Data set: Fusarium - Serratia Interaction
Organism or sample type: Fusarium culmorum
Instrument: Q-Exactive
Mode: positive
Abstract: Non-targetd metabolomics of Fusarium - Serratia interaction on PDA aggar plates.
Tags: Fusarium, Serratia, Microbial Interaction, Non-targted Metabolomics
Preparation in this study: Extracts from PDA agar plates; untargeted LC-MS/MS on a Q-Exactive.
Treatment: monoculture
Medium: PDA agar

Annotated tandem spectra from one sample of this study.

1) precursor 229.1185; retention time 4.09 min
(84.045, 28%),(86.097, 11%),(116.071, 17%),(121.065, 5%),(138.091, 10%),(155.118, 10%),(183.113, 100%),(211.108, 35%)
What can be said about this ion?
Fragment formulas: 211.108 C10H15N2O3+, 183.113 C9H15N2O2+, 138.091 C8H12NO+, 116.071 C5H10NO2+, 86.097 C5H12N+, 84.045 C4H6NO+. C10H17N2O4+; most likely C10H16N2O4 as [M+H]+. No structure assigned. Likely class: Carboxylic acids and derivatives. Estimated probability 0.96.
Structure candidates for C10H16N2O4 [M+H]+, most likely first: 3-(3,6-dioxo-5-propan-2-ylpiperazin-2-yl)propanoic acid, CC(C)C1NC(=O)C(CCC(=O)O)NC1=O 7%; Pyroglutamylvaline, CC(C)C(NC(=O)C1CCC(=O)N1)C(=O)O 5%; something else 88%

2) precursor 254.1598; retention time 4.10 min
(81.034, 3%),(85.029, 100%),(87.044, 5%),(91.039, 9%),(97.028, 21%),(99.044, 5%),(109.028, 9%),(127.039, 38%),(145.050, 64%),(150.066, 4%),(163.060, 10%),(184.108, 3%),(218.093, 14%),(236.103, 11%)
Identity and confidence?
Assigned ions: 127.039 C6H7O3+, 97.028 C5H5O2+, 91.039 C3H7O3+, 85.029 C4H5O2+. C10H24NO6+; most likely C10H20O6 as [M+NH4]+. No structure assigned. Estimated probability 0.98.
Structure candidates for C10H20O6 [M+NH4]+, most likely first: Butyl-a-glucopyranoside, CCCCOC1OC(CO)C(O)C(O)C1O 15%; 2-butan-2-yloxy-6-(hydroxymethyl)oxane-3,4,5-triol, CCC(C)OC1OC(CO)C(O)C(O)C1O 9%; 2-(hydroxymethyl)-6-(2-methylpropoxy)oxane-3,4,5-triol, CC(C)COC1OC(CO)C(O)C(O)C1O 7%; n-butyl-beta-d-fructopyranoside, CCCCOC1(CO)OCC(O)C(O)C1O 3%; something else 66%

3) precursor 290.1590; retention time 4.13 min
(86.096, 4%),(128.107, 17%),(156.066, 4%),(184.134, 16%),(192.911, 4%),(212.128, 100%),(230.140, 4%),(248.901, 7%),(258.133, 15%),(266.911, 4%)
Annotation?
Assigned ions: 258.133 C12H20NO5+, 212.128 C11H18NO3+, 184.134 C10H18NO2+, 128.107 C7H14NO+. C13H24NO6+; most likely C13H23NO6 as [M+H]+. No structure assigned. Likely class: Carboxylic acids and derivatives. Estimated probability 0.95.

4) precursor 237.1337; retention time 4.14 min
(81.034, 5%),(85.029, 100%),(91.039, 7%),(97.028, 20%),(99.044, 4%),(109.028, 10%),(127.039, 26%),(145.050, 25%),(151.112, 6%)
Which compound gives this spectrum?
Peaks explained: 127.039 C6H7O3+, 109.028 C6H5O2+, 97.028 C5H5O2+, 91.039 C3H7O3+, 85.029 C4H5O2+, 81.034 C5H5O+. C10H21O6+; most likely C10H20O6 as [M+H]+. No structure assigned. Likely class: Organooxygen compounds. Estimated probability 0.99.
Structure candidates for C10H20O6 [M+H]+, most likely first: Butyl-a-glucopyranoside, CCCCOC1OC(CO)C(O)C(O)C1O 11%; 2-butan-2-yloxy-6-(hydroxymethyl)oxane-3,4,5-triol, CCC(C)OC1OC(CO)C(O)C(O)C1O 5%; 2-(hydroxymethyl)-6-(2-methylpropoxy)oxane-3,4,5-triol, CC(C)COC1OC(CO)C(O)C(O)C1O 5%; something else 79%

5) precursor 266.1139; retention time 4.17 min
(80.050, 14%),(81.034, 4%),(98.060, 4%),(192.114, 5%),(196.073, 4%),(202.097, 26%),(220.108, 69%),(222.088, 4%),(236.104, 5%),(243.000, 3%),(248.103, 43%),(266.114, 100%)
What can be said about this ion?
Assigned ions: 248.103 C12H14N3O3+, 236.104 C11H14N3O3+, 220.108 C11H14N3O2+, 202.097 C11H12N3O+, 192.114 C10H14N3O+, 80.050 C5H6N+. C12H16N3O4+; most likely C12H15N3O4 as [M+H]+. No structure assigned. Likely class: Carboxylic acids and derivatives. Estimated probability 0.99.

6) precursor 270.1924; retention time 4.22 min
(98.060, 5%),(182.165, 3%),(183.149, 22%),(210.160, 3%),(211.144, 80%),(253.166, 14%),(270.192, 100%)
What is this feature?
Peaks explained: 253.166 C12H21N4O2+, 211.144 C11H19N2O2+, 183.149 C10H19N2O+. The ion is C12H24N5O2+. Estimated probability 1.00.

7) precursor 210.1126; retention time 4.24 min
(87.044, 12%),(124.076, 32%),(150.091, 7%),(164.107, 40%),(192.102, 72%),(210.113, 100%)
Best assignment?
Fragments: 192.102 C11H14NO2+, 164.107 C10H14NO+. The ion is C11H16NO3+. Estimated probability 1.00.

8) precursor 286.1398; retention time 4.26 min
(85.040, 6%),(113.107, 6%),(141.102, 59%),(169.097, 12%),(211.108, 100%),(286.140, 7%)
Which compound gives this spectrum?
Main product ions: 211.108 C10H15N2O3+, 169.097 C8H13N2O2+, 141.102 C7H13N2O+. C12H20N3O5+; most likely C12H19N3O5 as [M+H]+. No structure assigned. Likely class: Carboxylic acids and derivatives. Estimated probability 0.99.
Structure candidates for C12H19N3O5 [M+H]+, most likely first: CC(C)CC1NC(=O)C(CC(=O)NCC(=O)O)NC1=O (in silico) 20%; something else 80%

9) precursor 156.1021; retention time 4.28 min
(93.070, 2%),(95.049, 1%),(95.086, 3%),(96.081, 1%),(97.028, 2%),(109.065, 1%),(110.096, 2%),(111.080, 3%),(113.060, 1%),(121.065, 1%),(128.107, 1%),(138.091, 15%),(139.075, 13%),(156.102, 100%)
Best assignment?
Main product ions: 139.075 C8H11O2+, 138.091 C8H12NO+, 111.080 C7H11O+, 95.086 C7H11+. The ion is C8H14NO2+. Estimated probability 1.00.

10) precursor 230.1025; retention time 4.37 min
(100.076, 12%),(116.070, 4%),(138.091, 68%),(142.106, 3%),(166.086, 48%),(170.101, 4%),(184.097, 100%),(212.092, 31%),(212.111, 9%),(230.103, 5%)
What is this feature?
Main product ions: 212.092 C10H14NO4+, 184.097 C9H14NO3+, 166.086 C9H12NO2+, 138.091 C8H12NO+. C10H16NO5+; most likely C10H15NO5 as [M+H]+. No structure assigned. Estimated probability 0.88.
Structure candidates for C10H15NO5 [M+H]+, most likely first: 2-(2-oxopiperidin-1-yl)pentanedioic acid, O=C(O)CCC(C(=O)O)N1CCCCC1=O 44%; CC(C)C(C(=O)O)N1C(=O)CCC1C(=O)O (in silico) 8%; something else 48%

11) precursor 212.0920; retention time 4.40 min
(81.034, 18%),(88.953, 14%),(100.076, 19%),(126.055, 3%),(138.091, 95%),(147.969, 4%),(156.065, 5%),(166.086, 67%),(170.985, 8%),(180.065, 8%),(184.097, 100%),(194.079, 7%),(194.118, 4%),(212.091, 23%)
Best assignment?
Fragments: 184.097 C9H14NO3+, 138.091 C8H12NO+. The ion is C10H14NO4+. Likely class: Carboxylic acids and derivatives. Estimated probability 1.00. May be an in-source fragment of 10.

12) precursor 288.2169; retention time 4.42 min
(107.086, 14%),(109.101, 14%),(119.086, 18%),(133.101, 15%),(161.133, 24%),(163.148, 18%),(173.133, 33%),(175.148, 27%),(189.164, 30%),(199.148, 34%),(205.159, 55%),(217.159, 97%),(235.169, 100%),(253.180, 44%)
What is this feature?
Main product ions: 235.169 C15H23O2+, 217.159 C15H21O+, 205.159 C14H21O+. C15H30NO4+; most likely C15H26O4 as [M+NH4]+. No structure assigned. Estimated probability 0.98.

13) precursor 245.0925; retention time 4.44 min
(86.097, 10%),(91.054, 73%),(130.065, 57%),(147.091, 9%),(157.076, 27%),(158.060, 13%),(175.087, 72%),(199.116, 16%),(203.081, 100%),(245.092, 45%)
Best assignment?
Main product ions: 203.081 C11H11N2O2+, 175.087 C10H11N2O+, 130.065 C9H8N+, 91.054 C7H7+. The ion is C13H13N2O3+. Estimated probability 0.99.

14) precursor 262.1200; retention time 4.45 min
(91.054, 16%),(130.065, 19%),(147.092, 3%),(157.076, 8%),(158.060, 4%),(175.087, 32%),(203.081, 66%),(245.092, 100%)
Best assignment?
Peaks explained: 245.092 C13H13N2O3+, 203.081 C11H11N2O2+, 175.087 C10H11N2O+, 157.076 C10H9N2+, 130.065 C9H8N+, 91.054 C7H7+. The ion is C13H16N3O3+. Estimated probability 1.00.

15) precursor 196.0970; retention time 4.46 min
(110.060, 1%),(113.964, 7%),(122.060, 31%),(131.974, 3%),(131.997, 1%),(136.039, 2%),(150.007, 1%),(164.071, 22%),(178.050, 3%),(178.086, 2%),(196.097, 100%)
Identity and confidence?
Assigned ions: 164.071 C9H10NO2+, 122.060 C7H8NO+. C10H14NO3+; most likely C10H13NO3 as [M+H]+. No structure assigned. Estimated probability 0.94.
Structure candidates for C10H13NO3 [M+H]+, most likely first: methyl 3-(3-amino-4-hydroxyphenyl)propanoate, COC(=O)CCc1ccc(O)c(N)c1 6%; Venezueline G, COCc1ccc(O)c(NC(C)=O)c1 4%; something else 90%

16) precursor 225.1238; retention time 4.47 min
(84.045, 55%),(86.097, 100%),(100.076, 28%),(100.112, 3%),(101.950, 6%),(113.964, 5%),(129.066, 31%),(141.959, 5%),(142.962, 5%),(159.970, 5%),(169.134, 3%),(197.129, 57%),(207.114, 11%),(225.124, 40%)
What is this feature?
Assigned ions: 207.114 C11H15N2O2+, 197.129 C10H17N2O2+, 129.066 C5H9N2O2+, 100.076 C5H10NO+, 86.097 C5H12N+, 84.045 C4H6NO+. Tentative composition C11H17N2O3+. Estimated probability 0.69.

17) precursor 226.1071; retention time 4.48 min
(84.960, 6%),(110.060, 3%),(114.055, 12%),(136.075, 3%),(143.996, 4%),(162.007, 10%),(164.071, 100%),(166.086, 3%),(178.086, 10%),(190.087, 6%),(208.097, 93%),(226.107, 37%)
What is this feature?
Fragment formulas: 208.097 C11H14NO3+, 190.087 C11H12NO2+, 178.086 C10H12NO2+, 164.071 C9H10NO2+, 114.055 C5H8NO2+. The ion is C11H16NO4+. Estimated probability 1.00.

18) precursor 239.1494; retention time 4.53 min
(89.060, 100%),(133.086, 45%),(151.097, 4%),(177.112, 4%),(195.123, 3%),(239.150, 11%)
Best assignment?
Assigned ions: 133.086 C6H13O3+, 89.060 C4H9O2+. The ion is C10H23O6+. Likely class: Organooxygen compounds. May be an in-source fragment. Estimated probability 1.00.

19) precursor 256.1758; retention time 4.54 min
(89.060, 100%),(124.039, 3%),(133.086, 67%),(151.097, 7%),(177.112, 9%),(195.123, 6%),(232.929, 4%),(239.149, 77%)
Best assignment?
Fragments: 239.149 C10H23O6+, 89.060 C4H9O2+. Best structure, with high confidence: pentaethylene glycol, OCCOCCOCCOCCOCCO (C10H22O6, [M+NH4]+). Likely class: Organooxygen compounds. Estimated probability 0.91.
Structure candidates for C10H22O6 [M+NH4]+, most likely first: pentaethylene glycol, OCCOCCOCCOCCOCCO 91%; something else 9%

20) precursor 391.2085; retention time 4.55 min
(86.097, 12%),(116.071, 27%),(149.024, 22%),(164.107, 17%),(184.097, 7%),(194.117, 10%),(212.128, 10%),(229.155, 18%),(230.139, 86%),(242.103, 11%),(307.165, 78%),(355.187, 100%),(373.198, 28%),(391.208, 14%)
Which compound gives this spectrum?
Fragments: 355.187 C17H27N2O6+, 230.139 C11H20NO4+. C17H31N2O8+; most likely C17H30N2O8 as [M+H]+. No structure assigned. Likely class: Carboxylic acids and derivatives. Estimated probability 0.91.
Structure candidates for C17H30N2O8 [M+H]+, most likely first: CC(C)CC(NCC(=O)C(O)C(O)C(O)CO)C(=O)N1CCCC1C(=O)O (in silico) 17%; CCC(C)C(NCC(=O)C(O)C(O)C(O)CO)C(=O)N1CCCC1C(=O)O (in silico) 3%; something else 80%

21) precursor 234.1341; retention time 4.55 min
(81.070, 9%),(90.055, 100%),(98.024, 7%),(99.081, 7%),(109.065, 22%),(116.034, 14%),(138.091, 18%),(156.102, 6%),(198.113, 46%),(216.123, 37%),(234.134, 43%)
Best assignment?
Fragments: 198.113 C10H16NO3+, 90.055 C3H8NO2+. C10H20NO5+; most likely C10H19NO5 as [M+H]+. No structure assigned. Estimated probability 1.00.
Structure candidates for C10H19NO5 [M+H]+, most likely first: CC(O)C(C)(C)C(O)C(=O)NCCC(=O)O 20%; CCC(C)(CO)C(O)C(=O)NCCC(=O)O (in silico) 10%; CC(C)(CCO)C(O)C(=O)NCCC(=O)O 3%; something else 67%

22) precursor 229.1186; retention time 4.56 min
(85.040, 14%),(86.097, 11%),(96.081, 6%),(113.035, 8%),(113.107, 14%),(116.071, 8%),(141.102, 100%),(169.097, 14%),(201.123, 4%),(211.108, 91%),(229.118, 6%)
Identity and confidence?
Assigned ions: 211.108 C10H15N2O3+, 141.102 C7H13N2O+. C10H17N2O4+; most likely C10H16N2O4 as [M+H]+. No structure assigned. Estimated probability 0.98.
Structure candidates for C10H16N2O4 [M+H]+, most likely first: CC(C)CC1NC(=O)C(CC(=O)O)NC1=O 23%; something else 77%

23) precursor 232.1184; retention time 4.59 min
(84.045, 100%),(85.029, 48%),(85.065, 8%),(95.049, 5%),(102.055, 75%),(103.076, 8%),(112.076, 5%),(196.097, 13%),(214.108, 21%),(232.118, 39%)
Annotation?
Peaks explained: 214.108 C10H16NO4+, 102.055 C4H8NO2+, 85.029 C4H5O2+, 84.045 C4H6NO+. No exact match. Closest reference: Hopantenic acid, CC(C)(CO)C(O)C(=O)NCCCC(=O)O ([M+H]+ 234.1336), shifted by -2.0157 (-H2). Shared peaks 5, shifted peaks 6. So [M+H]+ of C10H17NO5. Most simply two fewer hydrogens (one more ring or double bond), position undetermined. The scaffold is a hypothesis.

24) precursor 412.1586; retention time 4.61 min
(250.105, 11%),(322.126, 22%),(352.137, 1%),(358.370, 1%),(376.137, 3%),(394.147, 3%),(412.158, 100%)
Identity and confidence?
Fragments: 394.147 C17H25NNaO8+, 322.126 C14H21NNaO6+, 250.105 C11H17NNaO4+. Best formula C17H27NO9 as [M+Na]+; not identified further.

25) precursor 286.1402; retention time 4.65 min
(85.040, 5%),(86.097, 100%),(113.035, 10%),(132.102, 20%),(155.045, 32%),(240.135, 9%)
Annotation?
Peaks explained: 240.135 C11H18N3O3+, 155.045 C6H7N2O3+, 132.102 C6H14NO2+, 113.035 C4H5N2O2+, 86.097 C5H12N+, 85.040 C3H5N2O+. C12H20N3O5+; most likely C12H19N3O5 as [M+H]+. No structure assigned. Likely class: Carboxylic acids and derivatives. Estimated probability 0.93.
Structure candidates for C12H19N3O5 [M+H]+, most likely first: CC(C)CC(NC(=O)CCC1NC(=O)NC1=O)C(=O)O 26%; something else 74%

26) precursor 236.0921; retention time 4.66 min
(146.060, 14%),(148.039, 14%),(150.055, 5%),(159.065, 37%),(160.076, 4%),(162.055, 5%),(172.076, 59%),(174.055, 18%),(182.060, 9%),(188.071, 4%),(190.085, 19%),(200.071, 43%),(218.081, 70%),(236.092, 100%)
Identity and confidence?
Assigned ions: 218.081 C12H12NO3+, 172.076 C11H10NO+. C12H14NO4+; most likely C12H13NO4 as [M+H]+. No structure assigned. Estimated probability 0.75.

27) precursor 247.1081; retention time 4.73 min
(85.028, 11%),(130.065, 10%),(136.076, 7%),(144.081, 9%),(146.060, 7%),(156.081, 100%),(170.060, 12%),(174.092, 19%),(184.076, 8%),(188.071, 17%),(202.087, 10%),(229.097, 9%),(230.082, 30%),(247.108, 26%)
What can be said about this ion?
Fragments: 230.082 C13H12NO3+, 174.092 C11H12NO+, 156.081 C11H10N+. The ion is C13H15N2O3+. Estimated probability 1.00.

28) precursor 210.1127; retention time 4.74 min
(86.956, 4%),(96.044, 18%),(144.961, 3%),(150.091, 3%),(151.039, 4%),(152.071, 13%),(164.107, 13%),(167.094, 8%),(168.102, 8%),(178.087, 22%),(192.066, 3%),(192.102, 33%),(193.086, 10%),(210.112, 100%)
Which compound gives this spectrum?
Fragments: 193.086 C11H13O3+, 192.102 C11H14NO2+, 178.087 C10H12NO2+, 164.107 C10H14NO+, 152.071 C8H10NO2+, 96.044 C5H6NO+. The ion is C11H16NO3+. Estimated probability 1.00.
Structure candidates for C11H15NO3 [M+H]+, most likely first: CCC(C)C(C(=O)O)n1ccccc1=O (in silico) 5%; 4-methyl-2-(2-oxo-1-pyridinyl)pentanoic acid, CC(C)CC(C(=O)O)n1ccccc1=O 5%; something else 90%

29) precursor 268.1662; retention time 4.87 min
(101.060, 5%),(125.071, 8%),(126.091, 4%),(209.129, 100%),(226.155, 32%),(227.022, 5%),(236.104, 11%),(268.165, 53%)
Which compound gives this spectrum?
Peaks explained: 226.155 C11H20N3O2+, 209.129 C11H17N2O2+, 125.071 C6H9N2O+, 101.060 C5H9O2+. C13H22N3O3+; most likely C13H21N3O3 as [M+H]+. No structure assigned. Likely class: Carboxylic acids and derivatives. Estimated probability 0.93.
Structure candidates for C13H21N3O3 [M+H]+, most likely first: CC(=O)NCCCCC1NC(=O)C2CCCN2C1=O (in silico) 21%; something else 79%

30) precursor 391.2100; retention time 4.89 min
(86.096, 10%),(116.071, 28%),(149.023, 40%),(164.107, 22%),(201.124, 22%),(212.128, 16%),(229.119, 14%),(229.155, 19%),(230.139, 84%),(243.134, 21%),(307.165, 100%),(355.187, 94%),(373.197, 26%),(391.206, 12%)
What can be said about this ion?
Main product ions: 373.197 C17H29N2O7+, 355.187 C17H27N2O6+, 307.165 C16H23N2O4+, 230.139 C11H20NO4+, 149.023 C8H5O3+, 116.071 C5H10NO2+. C17H31N2O8+; most likely C17H30N2O8 as [M+H]+. No structure assigned. Estimated probability 0.96.
Structure candidates for C17H30N2O8 [M+H]+, most likely first: CC(C)CC(NCC(=O)C(O)C(O)C(O)CO)C(=O)N1CCCC1C(=O)O (in silico) 15%; something else 85%

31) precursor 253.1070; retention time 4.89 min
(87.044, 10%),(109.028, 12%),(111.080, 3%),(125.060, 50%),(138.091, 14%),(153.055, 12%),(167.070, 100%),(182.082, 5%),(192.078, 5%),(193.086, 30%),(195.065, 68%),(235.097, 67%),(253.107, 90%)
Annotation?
Fragment formulas: 235.097 C13H15O4+, 195.065 C10H11O4+, 167.070 C9H11O3+, 125.060 C7H9O2+. C13H17O5+; most likely C13H16O5 as [M+H]+. No structure assigned. Estimated probability 0.71.
Structure candidates for C13H16O5 [M+H]+, most likely first: Eugenone, COc1cc(OC)c(C(=O)CC(C)=O)c(OC)c1 13%; 1-(2,2-dimethyl-6-oxo-1,3-dioxin-4-yl)hept-5-ene-2,4-dione, CC=CC(=O)CC(=O)CC1=CC(=O)OC(C)(C)O1 7%; something else 80%

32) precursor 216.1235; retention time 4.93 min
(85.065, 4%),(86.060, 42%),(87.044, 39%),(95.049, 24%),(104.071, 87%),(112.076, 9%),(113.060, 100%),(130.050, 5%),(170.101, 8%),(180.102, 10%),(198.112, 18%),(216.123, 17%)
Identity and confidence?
Peaks explained: 113.060 C6H9O2+, 104.071 C4H10NO2+, 86.060 C4H8NO+. The ion is C10H18NO4+. Estimated probability 1.00.
Structure candidates, most likely first: Fuscoatramide, CC(=CC(=O)NCCCC(=O)O)CCO as [M+H]+ 8%; Hopantenic acid, CC(C)(CO)C(O)C(=O)NCCCC(=O)O as [M+H-H2O]+ 6%; something else 86%

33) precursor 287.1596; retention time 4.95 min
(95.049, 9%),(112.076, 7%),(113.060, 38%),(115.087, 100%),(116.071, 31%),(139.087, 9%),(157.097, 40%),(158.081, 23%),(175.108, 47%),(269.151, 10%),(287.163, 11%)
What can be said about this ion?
C13H23N2O5+; most likely C13H22N2O5 as [M+H]+. No structure assigned. Likely class: Carboxylic acids and derivatives. Estimated probability 0.99.
Structure candidates for C13H22N2O5 [M+H]+, most likely first: CC(=O)NC(CCCNC(=O)C=C(C)CCO)C(=O)O (in silico) 16%; CC(=O)CCCC(=O)NCCCC(NC(C)=O)C(=O)O (in silico) 3%; something else 81%
